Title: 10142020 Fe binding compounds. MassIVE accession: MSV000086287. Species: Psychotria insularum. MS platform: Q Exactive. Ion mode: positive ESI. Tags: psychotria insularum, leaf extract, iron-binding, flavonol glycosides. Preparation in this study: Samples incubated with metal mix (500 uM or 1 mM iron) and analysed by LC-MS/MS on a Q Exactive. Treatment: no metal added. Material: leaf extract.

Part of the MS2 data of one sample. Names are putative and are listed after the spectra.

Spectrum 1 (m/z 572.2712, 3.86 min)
> 137.0599 999 <C8H9O2+>
> 167.0705 722 <C9H11O3+>
> 163.0756 629 <C10H11O2+>
> 357.1693 380
> 375.1807 284 <C21H27O6+>
> 325.1434 170
> 151.0759 119 <C9H11O2+>
> 131.0493 106 <C9H7O+>
> 203.1068 81 <C13H15O2+>
> 175.0752 63 <C11H11O2+>
> 193.0863 62 <C11H13O3+>
> 293.1168 53 <C19H17O3+>
> 313.3026 43
> 233.1168 41 <C14H17O3+>
> 187.0761 41 <C12H11O2+>
> 207.1026 41 <C12H15O3+>
> 147.0810 39
> 179.0707 38
> 133.0649 37
> 135.0801 35
> 313.3320 33
> 189.0912 32
Spectrum 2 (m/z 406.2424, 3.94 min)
> 179.1434 999 <C12H19O+>
> 209.1539 579 <C13H21O2+>
> 107.0861 514 <C8H11+>
> 191.1434 385 <C13H19O+>
> 121.1015 190 <C9H13+>
> 163.1486 166 <C12H19+>
> 81.0705 153 <C6H9+>
> 161.1330 141 <C12H17+>
> 173.1334 107 <C13H17+>
> 193.1595 90 <C13H21O+>
> 133.1016 79 <C10H13+>
> 95.0861 75 <C7H11+>
> 153.0915 74 <C9H13O2+>
> 97.0653 73 <C6H9O+>
> 95.0501 68 <C6H7O+>
> 119.0861 56 <C9H11+>
> 109.1016 55 <C8H13+>
> 79.0552 52 <C6H7+>
> 105.0705 48 <C8H9+>
> 85.0291 47 <C4H5O2+>
> 93.0706 44 <C7H9+>
> 147.1171 43 <C11H15+>
> 376.1108 41
> 175.1491 41 <C13H19+>
> 258.7274 36
> 135.1170 34
> 151.1120 33
> 209.8329 33
> 79.0088 31
Spectrum 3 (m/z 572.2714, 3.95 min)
> 137.0600 999 <C8H9O2+>
> 163.0756 701 <C10H11O2+>
> 167.0705 697 <C9H11O3+>
> 375.1803 304 <C21H27O6+>
> 357.1696 301
> 325.1440 212
> 151.0756 149 <C9H11O2+>
> 131.0496 116 <C9H7O+>
> 193.0862 79 <C11H13O3+>
> 175.0759 76 <C11H11O2+>
> 203.1072 76 <C13H15O2+>
> 133.0655 53 <C9H9O+>
> 293.1180 49 <C19H17O3+>
> 219.1028 45 <C13H15O3+>
> 187.0760 42 <C12H11O2+>
> 135.0811 40
> 179.0711 37
> 103.0552 36
> 189.0918 36
> 107.0499 35
> 147.0813 33
> 161.0599 32
Spectrum 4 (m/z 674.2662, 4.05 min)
> 153.0548 999 <C8H9O3+>
> 333.1335 363 <C18H21O6+>
> 193.0862 169 <C11H13O3+>
> 161.0598 81 <C10H9O2+>
> 181.0861 43 <C10H13O3+>
Spectrum 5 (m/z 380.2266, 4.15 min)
> 123.1172 999 <C9H15+>
> 147.1170 806 <C11H15+>
> 165.1277 748 <C11H17O+>
> 81.0706 268 <C6H9+>
> 121.1015 164 <C9H13+>
> 183.1382 146 <C11H19O2+>
> 105.0704 141 <C8H9+>
> 85.0291 70 <C4H5O2+>
> 137.1326 69 <C10H17+>
> 119.0859 63 <C9H11+>
> 107.0861 59 <C8H11+>
> 83.0863 50 <C6H11+>
> 91.0549 47 <C7H7+>
> 95.0859 46 <C7H11+>
> 93.0706 40
Spectrum 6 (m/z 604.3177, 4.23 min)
> 97.0290 999 <C5H5O2+>
> 85.0291 932 <C4H5O2+>
> 115.0394 721 <C5H7O3+>
> 145.0498 682 <C6H9O4+>
> 127.0392 461 <C6H7O3+>
> 295.1018 214 <C11H19O9+>
> 163.0601 213 <C6H11O5+>
> 241.0712 199 <C11H13O6+>
> 259.0818 124 <C11H15O7+>
> 109.0289 103 <C6H5O2+>
> 223.0600 100 <C11H11O5+>
> 133.0495 98 <C5H9O4+>
> 177.1272 81 <C12H17O+>
> 193.0498 67 <C10H9O4+>
> 87.0448 61 <C4H7O2+>
> 99.0444 33
> 91.0396 33
> 169.0506 33
> 207.1017 32
Spectrum 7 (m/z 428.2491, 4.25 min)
> 85.0291 999 <C4H5O2+>
> 145.0497 774 <C6H9O4+>
> 97.0290 708 <C5H5O2+>
> 127.0392 492 <C6H7O3+>
> 115.0392 355 <C5H7O3+>
> 163.0602 234 <C6H11O5+>
> 109.0292 107 <C6H5O2+>
> 133.0500 78 <C5H9O4+>
> 241.0714 73
> 91.0395 56 <C3H7O3+>
> 259.0811 46
> 274.8546 44
> 279.1813 42 <C13H27O6+>
> 99.0452 37
> 87.0446 35
Spectrum 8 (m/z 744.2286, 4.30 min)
> 163.0393 999 <C9H7O3+>
> 273.0759 933 <C15H13O5+>
> 147.0443 657 <C9H7O2+>
> 165.0550 541 <C9H9O3+>
> 247.0606 449 <C13H11O5+>
> 447.1085 379 <C25H19O8+>
> 345.0973 220 <C18H17O7+>
> 301.0706 206 <C16H13O6+>
> 557.1432 200 <C31H25O10+>
> 355.0810 187 <C19H15O7+>
> 295.0599 183 <C17H11O5+>
> 575.1564 181 <C31H27O11+>
> 337.0703 170 <C19H13O6+>
> 405.0978 158 <C23H17O7+>
> 285.0762 146 <C16H13O5+>
> 465.1181 141 <C25H21O9+>
> 455.1318 130 <C31H19O4+>
> 403.0805 122 <C23H15O7+>
> 241.0484 118
> 259.0613 111 <C14H11O5+>
> 267.0657 107 <C16H11O4+>
> 313.3147 105
> 327.0878 99 <C18H15O6+>
> 313.3449 95
> 463.1017 91 <C25H19O9+>
> 387.0875 90 <C23H15O6+>
> 361.0730 90 <C21H13O6+>
> 303.0866 84 <C16H15O6+>
> 139.0393 83 <C7H7O3+>
> 205.0487 79
> 283.0605 79 <C16H11O5+>
> 119.0493 74 <C8H7O+>
> 435.1097 74 <C24H19O8+>
> 175.0391 73 <C10H7O3+>
> 193.0505 72 <C10H9O4+>
> 255.0652 69 <C15H11O4+>

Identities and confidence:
1 (572.2712): Ion C27H42NO12+, likely [M+NH4]+ of C27H38O12; structure open.
Structure candidates for C27H38O12 [M+NH4]+, most likely first: COc1cc(CC(COC2OC(CO)C(O)C(O)C2O)C(CO)Cc2cc(OC)c(O)c(OC)c2)ccc1O (in silico) (0.11); COc1cc(CC(CO)C(COC2OC(CO)C(O)C(O)C2O)Cc2cc(OC)c(O)c(OC)c2)ccc1O (in silico) (0.06); none of these (0.83)
2 (406.2424): Ion C19H36NO8+, likely [M+NH4]+ of C19H32O8; structure open.
3 (572.2714): Ion C27H42NO12+, likely [M+NH4]+ of C27H38O12; structure open. Class: Lignan glycosides.
Structure candidates for C27H38O12 [M+NH4]+, most likely first: COc1cc(CC(COC2OC(CO)C(O)C(O)C2O)C(CO)Cc2cc(OC)c(O)c(OC)c2)ccc1O (in silico) (0.11); COc1cc(CC(CO)C(COC2OC(CO)C(O)C(O)C2O)Cc2cc(OC)c(O)c(OC)c2)ccc1O (in silico) (0.06); none of these (0.83)
4 (674.2662): Ion C30H44NO16+, likely [M+NH4]+ of C30H40O16; structure open. Class: Flavonoids.
5 (380.2266): Ion C17H34NO8+, likely [M+NH4]+ of C17H30O8; structure open. Class: Fatty Acyls.
Structure candidates for C17H30O8 [M+NH4]+, most likely first: CC(CCCCCC1CCC(=O)O1)OC1OC(CO)C(O)C(O)C1O (in silico) (0.06); CCC(CCCC1CC1CC(=O)O)OC1OC(CO)C(O)C(O)C1O (0.04); none of these (0.90)
6 (604.3177): Ion C25H50NO15+, likely [M+NH4]+ of C25H46O15; structure open. Class: Fatty Acyls.
7 (428.2491): Ion C18H38NO10+, likely [M+NH4]+ of C18H34O10; structure open. Class: Fatty Acyls.
8 (744.2286): Ion C39H38NO14+, likely [M+NH4]+ of C39H34O14; structure open.
